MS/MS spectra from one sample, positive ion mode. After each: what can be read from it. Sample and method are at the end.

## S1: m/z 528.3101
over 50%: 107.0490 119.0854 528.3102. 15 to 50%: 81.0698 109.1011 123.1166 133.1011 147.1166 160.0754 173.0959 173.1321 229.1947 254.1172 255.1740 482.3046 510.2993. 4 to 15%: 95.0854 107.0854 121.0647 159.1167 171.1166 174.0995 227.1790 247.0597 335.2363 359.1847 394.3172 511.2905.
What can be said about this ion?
Ion formula C34H42NO4+; adduct and structure open. Observed at 6.9 min.
Peak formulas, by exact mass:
  m/z 528.3102 precursor
  m/z 510.2993 C34H40NO3+ (loss of H2O)
  m/z 482.3046 C33H40NO2+ (loss of CH2O2)
  m/z 335.2363 C24H31O+ (loss of C10H11NO3)
  m/z 255.1740 C18H23O+
  m/z 254.1172 C16H16NO2+
  m/z 229.1947 C17H25+
  m/z 227.1790 C17H23+
  m/z 173.1321 C13H17+
  m/z 173.0959 C12H13O+
  m/z 171.1166 C13H15+
  m/z 160.0754 C10H10NO+
  m/z 159.1167 C12H15+
  m/z 147.1166 C11H15+
  m/z 133.1011 C10H13+
  m/z 123.1166 C9H15+
  m/z 121.0647 C8H9O+
  m/z 119.0854 C9H11+
  m/z 109.1011 C8H13+
  m/z 107.0854 C8H11+
  m/z 107.0490 C7H7O+
  m/z 95.0854 C7H11+
  m/z 81.0698 C6H9+

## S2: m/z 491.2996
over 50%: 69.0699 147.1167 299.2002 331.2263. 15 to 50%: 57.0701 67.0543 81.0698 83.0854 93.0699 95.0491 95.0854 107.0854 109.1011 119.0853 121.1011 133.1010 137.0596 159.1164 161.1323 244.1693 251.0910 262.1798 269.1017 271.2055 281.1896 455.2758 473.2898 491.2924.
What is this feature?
Ion formula C28H43O7+; adduct and structure open. Observed at 6.9 min.
Peak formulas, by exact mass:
  m/z 473.2898 C28H41O6+ (loss of H2O)
  m/z 331.2263 C21H31O3+ (loss of C7H12O4)
  m/z 299.2002 C20H27O2+ (loss of C8H16O5)
  m/z 281.1896 C20H25O+
  m/z 271.2055 C19H27O+
  m/z 269.1017 C13H17O6+
  m/z 251.0910 C13H15O5+
  m/z 161.1323 C12H17+
  m/z 159.1164 C12H15+
  m/z 147.1167 C11H15+
  m/z 137.0596 C8H9O2+
  m/z 133.1010 C10H13+
  m/z 119.0853 C9H11+
  m/z 109.1011 C8H13+
  m/z 107.0854 C8H11+
  m/z 95.0854 C7H11+
  m/z 95.0491 C6H7O+
  m/z 93.0699 C7H9+
  m/z 83.0854 C6H11+
  m/z 81.0698 C6H9+
  m/z 69.0699 C5H9+
  m/z 67.0543 C5H7+
  m/z 57.0701 C4H9+

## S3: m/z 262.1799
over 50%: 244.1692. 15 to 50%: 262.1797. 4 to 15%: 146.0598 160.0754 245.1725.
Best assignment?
Ion formula C16H24NO2+; adduct and structure open. Observed at 6.9 min.
Peak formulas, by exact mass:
  m/z 262.1797 precursor
  m/z 244.1692 C16H22NO+ (loss of H2O)
  m/z 160.0754 C10H10NO+ (loss of C6H14O)
  m/z 146.0598 C9H8NO+ (loss of C7H16O)

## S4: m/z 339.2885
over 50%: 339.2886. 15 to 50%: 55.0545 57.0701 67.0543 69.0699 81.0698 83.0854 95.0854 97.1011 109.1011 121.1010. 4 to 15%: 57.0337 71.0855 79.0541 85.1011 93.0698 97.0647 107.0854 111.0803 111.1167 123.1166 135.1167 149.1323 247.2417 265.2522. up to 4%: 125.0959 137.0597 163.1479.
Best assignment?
Ion formula C21H39O3+; adduct and structure open. Class: Glycerolipids. Observed at 6.9 min.
Peak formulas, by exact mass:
  m/z 339.2886 precursor
  m/z 265.2522 C18H33O+ (loss of C3H6O2)
  m/z 247.2417 C18H31+ (loss of C3H8O3)
  m/z 163.1479 C12H19+ (loss of C9H20O3)
  m/z 149.1323 C11H17+ (loss of C10H22O3)
  m/z 137.0597 C8H9O2+
  m/z 135.1167 C10H15+
  m/z 125.0959 C8H13O+
  m/z 123.1166 C9H15+
  m/z 111.1167 C8H15+
  m/z 111.0803 C7H11O+
  m/z 109.1011 C8H13+
  m/z 107.0854 C8H11+
  m/z 97.1011 C7H13+
  m/z 97.0647 C6H9O+
  m/z 95.0854 C7H11+
  m/z 93.0698 C7H9+
  m/z 85.1011 C6H13+
  m/z 83.0854 C6H11+
  m/z 81.0698 C6H9+
  m/z 79.0541 C6H7+
  m/z 71.0855 C5H11+
  m/z 69.0699 C5H9+
  m/z 67.0543 C5H7+
  m/z 57.0701 C4H9+
  m/z 57.0337 C3H5O+
  m/z 55.0545 C4H7+

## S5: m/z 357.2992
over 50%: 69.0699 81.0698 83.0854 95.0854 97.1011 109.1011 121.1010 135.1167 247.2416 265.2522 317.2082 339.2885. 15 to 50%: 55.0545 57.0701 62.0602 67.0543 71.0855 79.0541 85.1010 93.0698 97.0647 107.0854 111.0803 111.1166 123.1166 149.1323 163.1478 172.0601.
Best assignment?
Ion formula C21H41O4+; adduct and structure open. Class: Glycerolipids. Observed at 6.9 min.
Peak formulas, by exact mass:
  m/z 339.2885 C21H39O3+ (loss of H2O)
  m/z 265.2522 C18H33O+ (loss of C3H8O3)
  m/z 247.2416 C18H31+ (loss of C3H10O4)
  m/z 163.1478 C12H19+ (loss of C9H22O4)
  m/z 149.1323 C11H17+
  m/z 135.1167 C10H15+
  m/z 123.1166 C9H15+
  m/z 111.1166 C8H15+
  m/z 111.0803 C7H11O+
  m/z 109.1011 C8H13+
  m/z 107.0854 C8H11+
  m/z 97.1011 C7H13+
  m/z 97.0647 C6H9O+
  m/z 95.0854 C7H11+
  m/z 93.0698 C7H9+
  m/z 85.1010 C6H13+
  m/z 83.0854 C6H11+
  m/z 81.0698 C6H9+
  m/z 79.0541 C6H7+
  m/z 71.0855 C5H11+
  m/z 69.0699 C5H9+
  m/z 67.0543 C5H7+
  m/z 57.0701 C4H9+
  m/z 55.0545 C4H7+

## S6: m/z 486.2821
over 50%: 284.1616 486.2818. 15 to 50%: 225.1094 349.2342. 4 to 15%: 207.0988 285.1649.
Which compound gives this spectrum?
Unknown. Observed at 6.9 min.

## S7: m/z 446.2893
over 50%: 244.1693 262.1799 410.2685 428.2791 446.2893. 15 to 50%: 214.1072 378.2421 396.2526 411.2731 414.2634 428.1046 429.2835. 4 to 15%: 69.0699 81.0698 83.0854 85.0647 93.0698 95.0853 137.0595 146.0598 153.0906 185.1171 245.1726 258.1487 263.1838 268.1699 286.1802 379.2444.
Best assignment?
Ion formula C26H40NO5+; adduct and structure open. Observed at 7.0 min.
Peak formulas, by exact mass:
  m/z 446.2893 precursor
  m/z 428.2791 C26H38NO4+ (loss of H2O)
  m/z 414.2634 C25H36NO4+ (loss of CH4O)
  m/z 410.2685 C26H36NO3+ (loss of 2 H2O)
  m/z 396.2526 C25H34NO3+ (loss of CH6O2)
  m/z 378.2421 C25H32NO2+ (loss of CH8O3)
  m/z 286.1802 C18H24NO2+ (loss of C8H16O3)
  m/z 268.1699 C18H22NO+ (loss of C8H18O4)
  m/z 262.1799 C16H24NO2+ (loss of C10H16O3)
  m/z 258.1487 C16H20NO2+ (loss of C10H20O3)
  m/z 244.1693 C16H22NO+
  m/z 214.1072 C10H16NO4+
  m/z 185.1171 C10H17O3+
  m/z 153.0906 C9H13O2+
  m/z 146.0598 C9H8NO+
  m/z 137.0595 C8H9O2+
  m/z 95.0853 C7H11+
  m/z 93.0698 C7H9+
  m/z 85.0647 C5H9O+
  m/z 83.0854 C6H11+
  m/z 81.0698 C6H9+
  m/z 69.0699 C5H9+

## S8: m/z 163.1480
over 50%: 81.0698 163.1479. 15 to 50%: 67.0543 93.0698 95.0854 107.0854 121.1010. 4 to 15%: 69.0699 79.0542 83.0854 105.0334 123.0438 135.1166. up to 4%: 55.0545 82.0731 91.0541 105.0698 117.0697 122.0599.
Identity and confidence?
Ion formula C12H19+; adduct and structure open. Observed at 7.0 min.
Peak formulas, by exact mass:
  m/z 163.1479 precursor
  m/z 135.1166 C10H15+ (loss of C2H4)
  m/z 107.0854 C8H11+ (loss of C4H8)
  m/z 105.0698 C8H9+ (loss of C4H10)
  m/z 95.0854 C7H11+ (loss of C5H8)
  m/z 93.0698 C7H9+ (loss of C5H10)
  m/z 91.0541 C7H7+ (loss of C5H12)
  m/z 83.0854 C6H11+ (loss of C6H8)
  m/z 81.0698 C6H9+ (loss of C6H10)
  m/z 79.0542 C6H7+ (loss of C6H12)
  m/z 69.0699 C5H9+ (loss of C7H10)
  m/z 67.0543 C5H7+ (loss of C7H12)
  m/z 55.0545 C4H7+ (loss of C8H12)

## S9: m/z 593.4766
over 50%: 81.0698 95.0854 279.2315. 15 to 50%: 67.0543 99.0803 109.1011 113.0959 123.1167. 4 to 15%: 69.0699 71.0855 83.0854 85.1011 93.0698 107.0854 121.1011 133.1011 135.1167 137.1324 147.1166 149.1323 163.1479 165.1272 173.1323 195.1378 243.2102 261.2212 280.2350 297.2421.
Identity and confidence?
Ion formula C36H65O6+; adduct and structure open. Observed at 7.0 min.
Peak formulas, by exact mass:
  m/z 297.2421 C18H33O3+
  m/z 279.2315 C18H31O2+
  m/z 261.2212 C18H29O+
  m/z 243.2102 C18H27+
  m/z 195.1378 C12H19O2+
  m/z 173.1323 C13H17+
  m/z 165.1272 C11H17O+
  m/z 163.1479 C12H19+
  m/z 149.1323 C11H17+
  m/z 147.1166 C11H15+
  m/z 137.1324 C10H17+
  m/z 135.1167 C10H15+
  m/z 133.1011 C10H13+
  m/z 123.1167 C9H15+
  m/z 113.0959 C7H13O+
  m/z 109.1011 C8H13+
  m/z 107.0854 C8H11+
  m/z 99.0803 C6H11O+
  m/z 95.0854 C7H11+
  m/z 93.0698 C7H9+
  m/z 85.1011 C6H13+
  m/z 83.0854 C6H11+
  m/z 81.0698 C6H9+
  m/z 71.0855 C5H11+
  m/z 69.0699 C5H9+
  m/z 67.0543 C5H7+

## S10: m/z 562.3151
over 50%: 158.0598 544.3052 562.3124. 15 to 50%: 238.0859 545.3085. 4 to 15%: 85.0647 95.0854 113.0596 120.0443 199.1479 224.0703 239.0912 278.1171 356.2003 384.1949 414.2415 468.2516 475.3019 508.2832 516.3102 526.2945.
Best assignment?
Unknown. Observed at 7.0 min.

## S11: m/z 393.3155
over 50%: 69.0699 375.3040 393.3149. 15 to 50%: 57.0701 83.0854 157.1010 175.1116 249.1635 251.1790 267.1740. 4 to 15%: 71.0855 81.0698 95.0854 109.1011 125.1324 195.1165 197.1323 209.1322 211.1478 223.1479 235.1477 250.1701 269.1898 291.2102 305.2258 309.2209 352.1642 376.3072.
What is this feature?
Ion formula C28H41O+; adduct and structure open. Observed at 7.0 min.
Peak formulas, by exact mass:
  m/z 393.3149 precursor
  m/z 375.3040 C28H39+ (loss of H2O)
  m/z 309.2209 C22H29O+ (loss of C6H12)
  m/z 305.2258 C23H29+ (loss of C5H12O)
  m/z 291.2102 C22H27+ (loss of C6H14O)
  m/z 269.1898 C19H25O+ (loss of C9H16)
  m/z 267.1740 C19H23O+ (loss of C9H18)
  m/z 251.1790 C19H23+ (loss of C9H18O)
  m/z 249.1635 C19H21+ (loss of C9H20O)
  m/z 235.1477 C18H19+ (loss of C10H22O)
  m/z 223.1479 C17H19+ (loss of C11H22O)
  m/z 211.1478 C16H19+ (loss of C12H22O)
  m/z 209.1322 C16H17+ (loss of C12H24O)
  m/z 197.1323 C15H17+ (loss of C13H24O)
  m/z 195.1165 C15H15+ (loss of C13H26O)
  m/z 175.1116 C12H15O+
  m/z 157.1010 C12H13+
  m/z 125.1324 C9H17+
  m/z 109.1011 C8H13+
  m/z 95.0854 C7H11+
  m/z 83.0854 C6H11+
  m/z 81.0698 C6H9+
  m/z 71.0855 C5H11+
  m/z 69.0699 C5H9+
  m/z 57.0701 C4H9+

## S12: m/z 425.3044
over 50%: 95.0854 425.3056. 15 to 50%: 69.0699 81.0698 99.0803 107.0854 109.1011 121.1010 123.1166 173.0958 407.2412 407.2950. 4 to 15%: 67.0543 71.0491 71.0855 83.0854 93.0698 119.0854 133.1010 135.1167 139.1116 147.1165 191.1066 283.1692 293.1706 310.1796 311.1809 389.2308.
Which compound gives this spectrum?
Ion formula C28H41O3+; adduct and structure open. Observed at 7.0 min.
Peak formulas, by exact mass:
  m/z 425.3056 precursor
  m/z 407.2950 C28H39O2+ (loss of H2O)
  m/z 283.1692 C19H23O2+ (loss of C9H18O)
  m/z 191.1066 C12H15O2+
  m/z 173.0958 C12H13O+
  m/z 147.1165 C11H15+
  m/z 139.1116 C9H15O+
  m/z 135.1167 C10H15+
  m/z 133.1010 C10H13+
  m/z 123.1166 C9H15+
  m/z 119.0854 C9H11+
  m/z 109.1011 C8H13+
  m/z 107.0854 C8H11+
  m/z 99.0803 C6H11O+
  m/z 95.0854 C7H11+
  m/z 93.0698 C7H9+
  m/z 83.0854 C6H11+
  m/z 81.0698 C6H9+
  m/z 71.0855 C5H11+
  m/z 71.0491 C4H7O+
  m/z 69.0699 C5H9+
  m/z 67.0543 C5H7+

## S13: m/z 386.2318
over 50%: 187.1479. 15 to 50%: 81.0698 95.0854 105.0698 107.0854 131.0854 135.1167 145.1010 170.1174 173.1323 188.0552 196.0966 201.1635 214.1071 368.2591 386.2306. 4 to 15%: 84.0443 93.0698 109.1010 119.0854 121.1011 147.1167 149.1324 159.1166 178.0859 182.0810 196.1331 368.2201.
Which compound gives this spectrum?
C23H32NO4+; most likely C23H31NO4 as [M+H]+. No structure assigned. Observed at 7.1 min.
Peak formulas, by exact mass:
  m/z 386.2306 precursor
  m/z 214.1071 C10H16NO4+ (loss of C13H16)
  m/z 201.1635 C15H21+ (loss of C8H11NO4)
  m/z 196.1331 C11H18NO2+ (loss of C12H14O2)
  m/z 196.0966 C10H14NO3+ (loss of C13H18O)
  m/z 187.1479 C14H19+ (loss of C9H13NO4)
  m/z 182.0810 C9H12NO3+
  m/z 178.0859 C10H12NO2+
  m/z 173.1323 C13H17+
  m/z 170.1174 C9H16NO2+
  m/z 159.1166 C12H15+
  m/z 149.1324 C11H17+
  m/z 147.1167 C11H15+
  m/z 145.1010 C11H13+
  m/z 135.1167 C10H15+
  m/z 131.0854 C10H11+
  m/z 119.0854 C9H11+
  m/z 109.1010 C8H13+
  m/z 107.0854 C8H11+
  m/z 105.0698 C8H9+
  m/z 95.0854 C7H11+
  m/z 93.0698 C7H9+
  m/z 84.0443 C4H6NO+
  m/z 81.0698 C6H9+

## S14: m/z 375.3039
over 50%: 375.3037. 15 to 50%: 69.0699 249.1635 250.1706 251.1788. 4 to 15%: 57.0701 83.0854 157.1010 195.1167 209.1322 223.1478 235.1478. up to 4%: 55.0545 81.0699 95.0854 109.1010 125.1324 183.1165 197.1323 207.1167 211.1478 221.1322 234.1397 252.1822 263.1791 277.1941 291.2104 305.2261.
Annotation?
Ion formula C28H39+; adduct and structure open. Observed at 7.1 min.
Peak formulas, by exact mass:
  m/z 375.3037 precursor
  m/z 305.2261 C23H29+ (loss of C5H10)
  m/z 291.2104 C22H27+ (loss of C6H12)
  m/z 277.1941 C21H25+ (loss of C7H14)
  m/z 263.1791 C20H23+ (loss of C8H16)
  m/z 251.1788 C19H23+ (loss of C9H16)
  m/z 250.1706 C19H22+•
  m/z 249.1635 C19H21+ (loss of C9H18)
  m/z 235.1478 C18H19+ (loss of C10H20)
  m/z 223.1478 C17H19+ (loss of C11H20)
  m/z 221.1322 C17H17+ (loss of C11H22)
  m/z 211.1478 C16H19+ (loss of C12H20)
  m/z 209.1322 C16H17+ (loss of C12H22)
  m/z 207.1167 C16H15+ (loss of C12H24)
  m/z 197.1323 C15H17+ (loss of C13H22)
  m/z 195.1167 C15H15+ (loss of C13H24)
  m/z 183.1165 C14H15+ (loss of C14H24)
  m/z 157.1010 C12H13+
  m/z 125.1324 C9H17+
  m/z 109.1010 C8H13+
  m/z 95.0854 C7H11+
  m/z 83.0854 C6H11+
  m/z 81.0699 C6H9+
  m/z 69.0699 C5H9+
  m/z 57.0701 C4H9+
  m/z 55.0545 C4H7+

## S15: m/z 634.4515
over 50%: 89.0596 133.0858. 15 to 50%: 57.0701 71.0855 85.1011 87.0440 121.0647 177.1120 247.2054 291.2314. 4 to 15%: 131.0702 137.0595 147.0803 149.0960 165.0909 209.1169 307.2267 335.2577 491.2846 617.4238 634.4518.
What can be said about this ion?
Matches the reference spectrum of Nonoxynol-9. Formula C33H60O10, ion [M+NH4]+, structure CCCCCCCCCc1ccc(OCCOCCOCCOCCOCCOCCOCCOCCOCCO)cc1. Observed at 7.1 min.
Peak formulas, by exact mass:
  m/z 634.4518 precursor
  m/z 617.4238 C33H61O10+ (loss of NH3)
  m/z 491.2846 C24H43O10+ (*c1ccc(OCCOCCOCCOCCOCCOCCOCCOCCOCCO)cc1)
  m/z 335.2577 C21H35O3+ (*CCOCCOCCOc1ccc(CCCCCCCCC)cc1)
  m/z 291.2314 C19H31O2+ (*CCOCCOc1ccc(CCCCCCCCC)cc1)
  m/z 247.2054 C17H27O+ (*CCOc1ccc(CCCCCCCCC)cc1)
  m/z 209.1169 C12H17O3+
  m/z 177.1120 C8H17O4+ (*CCOCCOCCOCCO)
  m/z 165.0909 C10H13O2+
  m/z 149.0960 C10H13O+
  m/z 147.0803 C10H11O+
  m/z 133.0858 C6H13O3+ (*CCOCCOCCO)
  m/z 131.0702 C6H11O3+
  m/z 121.0647 C8H9O+
  m/z 89.0596 C4H9O2+ (*CCOCCO)
  m/z 87.0440 C4H7O2+
  m/z 85.1011 C6H13+ (*CCCCCC)
  m/z 71.0855 C5H11+ (*CCCCC)
  m/z 57.0701 C4H9+ (*CCCC)

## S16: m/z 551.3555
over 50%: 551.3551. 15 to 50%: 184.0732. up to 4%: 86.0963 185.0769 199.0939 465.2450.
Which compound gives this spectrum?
Unknown. Observed at 7.1 min.

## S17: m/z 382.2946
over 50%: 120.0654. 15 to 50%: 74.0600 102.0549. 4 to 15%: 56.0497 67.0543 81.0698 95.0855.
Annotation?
Ion formula C22H40NO4+; adduct and structure open. Observed at 7.1 min.
Peak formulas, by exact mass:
  m/z 120.0654 C4H10NO3+
  m/z 102.0549 C4H8NO2+
  m/z 95.0855 C7H11+
  m/z 81.0698 C6H9+
  m/z 74.0600 C3H8NO+
  m/z 67.0543 C5H7+
  m/z 56.0497 C3H6N+

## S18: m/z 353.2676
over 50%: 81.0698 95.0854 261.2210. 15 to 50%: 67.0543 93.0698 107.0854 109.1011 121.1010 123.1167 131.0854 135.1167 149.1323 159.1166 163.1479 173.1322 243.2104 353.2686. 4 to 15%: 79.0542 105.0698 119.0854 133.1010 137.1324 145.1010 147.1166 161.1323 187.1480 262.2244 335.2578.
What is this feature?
[M+H]+ of MG 18:3, C21H36O4. Observed at 7.1 min.
Peak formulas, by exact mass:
  m/z 353.2686 precursor
  m/z 335.2578 C21H35O3+ (loss of H2O)
  m/z 261.2210 C18H29O+ (loss of C3H8O3)
  m/z 243.2104 C18H27+ (loss of C3H10O4)
  m/z 187.1480 C14H19+ (loss of C7H18O4)
  m/z 173.1322 C13H17+ (loss of C8H20O4)
  m/z 163.1479 C12H19+ (loss of C9H18O4)
  m/z 161.1323 C12H17+ (loss of C9H20O4)
  m/z 159.1166 C12H15+ (loss of C9H22O4)
  m/z 149.1323 C11H17+
  m/z 147.1166 C11H15+
  m/z 145.1010 C11H13+
  m/z 137.1324 C10H17+
  m/z 135.1167 C10H15+
  m/z 133.1010 C10H13+
  m/z 131.0854 C10H11+
  m/z 123.1167 C9H15+
  m/z 119.0854 C9H11+
  m/z 109.1011 C8H13+
  m/z 107.0854 C8H11+
  m/z 105.0698 C8H9+
  m/z 95.0854 C7H11+
  m/z 93.0698 C7H9+
  m/z 81.0698 C6H9+
  m/z 79.0542 C6H7+
  m/z 67.0543 C5H7+

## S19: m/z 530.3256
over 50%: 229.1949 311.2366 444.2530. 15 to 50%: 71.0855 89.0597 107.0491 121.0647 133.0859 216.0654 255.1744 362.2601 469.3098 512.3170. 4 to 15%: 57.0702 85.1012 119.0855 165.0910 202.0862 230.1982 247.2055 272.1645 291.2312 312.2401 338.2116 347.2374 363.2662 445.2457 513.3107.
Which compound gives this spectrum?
C34H44NO4+; most likely C34H43NO4 as [M+H]+. No structure assigned. Observed at 7.1 min.
Peak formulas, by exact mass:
  m/z 512.3170 C34H42NO3+ (loss of H2O)
  m/z 469.3098 C33H41O2+ (loss of CH3NO2)
  m/z 444.2530 C29H34NO3+ (loss of C5H10O)
  m/z 362.2601 C26H34O+•
  m/z 347.2374 C25H31O+ (loss of C9H13NO3)
  m/z 338.2116 C22H28NO2+ (loss of C12H16O2)
  m/z 311.2366 C22H31O+
  m/z 291.2312 C19H31O2+
  m/z 272.1645 C17H22NO2+
  m/z 255.1744 C18H23O+
  m/z 247.2055 C17H27O+
  m/z 229.1949 C17H25+
  m/z 216.0654 C12H10NO3+
  m/z 202.0862 C12H12NO2+
  m/z 165.0910 C10H13O2+
  m/z 121.0647 C8H9O+
  m/z 119.0855 C9H11+
  m/z 107.0491 C7H7O+
  m/z 85.1012 C6H13+
  m/z 71.0855 C5H11+
  m/z 57.0702 C4H9+

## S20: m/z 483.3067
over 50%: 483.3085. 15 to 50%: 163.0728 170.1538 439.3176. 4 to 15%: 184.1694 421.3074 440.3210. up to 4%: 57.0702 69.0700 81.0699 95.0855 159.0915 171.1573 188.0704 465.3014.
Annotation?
C28H44NaO5+; most likely C28H44O5 as [M+Na]+. No structure assigned. Observed at 7.1 min.
Peak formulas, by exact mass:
  m/z 483.3085 precursor
  m/z 439.3176 C27H44NaO3+ (loss of CO2)
  m/z 421.3074 C27H42NaO2+ (loss of CH2O3)
  m/z 163.0728 C8H12NaO2+
  m/z 95.0855 C7H11+
  m/z 81.0699 C6H9+
  m/z 69.0700 C5H9+
  m/z 57.0702 C4H9+

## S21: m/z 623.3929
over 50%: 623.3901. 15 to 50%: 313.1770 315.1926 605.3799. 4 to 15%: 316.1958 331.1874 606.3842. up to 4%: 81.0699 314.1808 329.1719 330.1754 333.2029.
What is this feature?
Not annotated. Observed at 7.1 min.

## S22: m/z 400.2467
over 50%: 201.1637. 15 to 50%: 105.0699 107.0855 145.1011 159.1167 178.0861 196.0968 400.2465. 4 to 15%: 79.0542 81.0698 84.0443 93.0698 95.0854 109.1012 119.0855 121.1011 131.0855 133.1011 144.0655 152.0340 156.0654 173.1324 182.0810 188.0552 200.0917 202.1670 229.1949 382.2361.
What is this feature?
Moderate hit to Altersetin, C1=CC(C=CC=CC)C(C)(C(O)=C2C(=O)C(C(C)O)N=C2O)C2CCC(C)CC12; C24H33NO4 as [M+H]+. The formula is firmer than the structure. Alternative with the same formula: CC=CC=CC1C=CC2CC(C)CCC2C1(C)C(=O)c1c(O)[nH]c(C(C)O)c1O. Observed at 7.2 min.
Peak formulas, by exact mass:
  m/z 400.2465 precursor
  m/z 382.2361 C24H32NO3+ (loss of H2O)
  m/z 201.1637 C15H21+ (loss of C9H13NO4)
  m/z 196.0968 C10H14NO3+
  m/z 182.0810 C9H12NO3+
  m/z 178.0861 C10H12NO2+
  m/z 173.1324 C13H17+
  m/z 159.1167 C12H15+
  m/z 156.0654 C7H10NO3+
  m/z 152.0340 C7H6NO3+
  m/z 145.1011 C11H13+
  m/z 133.1011 C10H13+
  m/z 131.0855 C10H11+
  m/z 119.0855 C9H11+
  m/z 109.1012 C8H13+
  m/z 107.0855 C8H11+
  m/z 105.0699 C8H9+
  m/z 95.0854 C7H11+
  m/z 93.0698 C7H9+
  m/z 84.0443 C4H6NO+
  m/z 81.0698 C6H9+
  m/z 79.0542 C6H7+

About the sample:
Sample origin: Alternaria
Instrument: Q Exactive
Preparation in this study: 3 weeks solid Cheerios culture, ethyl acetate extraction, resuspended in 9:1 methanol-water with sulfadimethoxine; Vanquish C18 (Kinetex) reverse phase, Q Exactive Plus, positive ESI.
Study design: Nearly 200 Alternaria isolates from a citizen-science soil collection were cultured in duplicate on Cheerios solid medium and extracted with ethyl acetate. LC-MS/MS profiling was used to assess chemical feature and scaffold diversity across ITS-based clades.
Extract: ethyl acetate
Time: 3 weeks
Material: fungal culture extract
Method: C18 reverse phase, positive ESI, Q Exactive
Data set: Chemical and Genetic Fungal Diversity
Accession: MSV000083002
